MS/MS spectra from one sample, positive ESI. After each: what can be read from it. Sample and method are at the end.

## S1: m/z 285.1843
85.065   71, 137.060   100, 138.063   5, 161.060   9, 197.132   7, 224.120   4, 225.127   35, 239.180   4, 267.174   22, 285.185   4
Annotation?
The ion is C19H25O2+. It comes off at 244 s.
Peak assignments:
285.185 = precursor
267.174 = C19H23O+ loss of H2O
225.127 = C16H17O+ loss of C3H8O
197.132 = C15H17+ loss of C4H8O2
161.060 = C10H9O2+
137.060 = C8H9O2+
85.065 = C5H9O+

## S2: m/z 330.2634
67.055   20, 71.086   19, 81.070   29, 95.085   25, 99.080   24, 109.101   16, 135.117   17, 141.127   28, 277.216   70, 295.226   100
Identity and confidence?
Likely formula C18H32O4 ([M+NH4]+, ion C18H36NO4+). It comes off at 245 s.
Peak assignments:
295.226 = C18H31O3+ loss of H2O + NH3
277.216 = C18H29O2+ loss of 2 H2O + NH3
141.127 = C9H17O+
135.117 = C10H15+
109.101 = C8H13+
99.080 = C6H11O+
95.085 = C7H11+
81.070 = C6H9+
71.086 = C5H11+
67.055 = C5H7+

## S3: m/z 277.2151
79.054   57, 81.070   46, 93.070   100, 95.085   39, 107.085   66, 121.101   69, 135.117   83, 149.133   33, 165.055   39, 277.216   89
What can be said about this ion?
The ion is C18H29O2+. It comes off at 248 s.
Peak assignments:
277.216 = precursor
149.133 = C11H17+
135.117 = C10H15+
121.101 = C9H13+
107.085 = C8H11+
95.085 = C7H11+
93.070 = C7H9+
81.070 = C6H9+
79.054 = C6H7+

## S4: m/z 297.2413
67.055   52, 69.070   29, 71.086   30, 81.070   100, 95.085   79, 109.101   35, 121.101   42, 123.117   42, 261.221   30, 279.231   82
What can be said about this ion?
The ion is C18H33O3+. It comes off at 249 s.
Peak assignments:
279.231 = C18H31O2+ loss of H2O
261.221 = C18H29O+ loss of 2 H2O
123.117 = C9H15+
121.101 = C9H13+
109.101 = C8H13+
95.085 = C7H11+
81.070 = C6H9+
71.086 = C5H11+
69.070 = C5H9+
67.055 = C5H7+

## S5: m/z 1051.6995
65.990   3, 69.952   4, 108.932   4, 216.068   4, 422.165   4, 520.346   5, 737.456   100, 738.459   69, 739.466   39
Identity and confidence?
Unknown. It comes off at 250 s.

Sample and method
Source given for the study: environmental samples
Acquired on: Q Exactive
Preparation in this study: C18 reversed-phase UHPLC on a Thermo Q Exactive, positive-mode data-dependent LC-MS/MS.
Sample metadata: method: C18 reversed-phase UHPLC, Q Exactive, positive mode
Dataset: EMP 500 Metabolomics
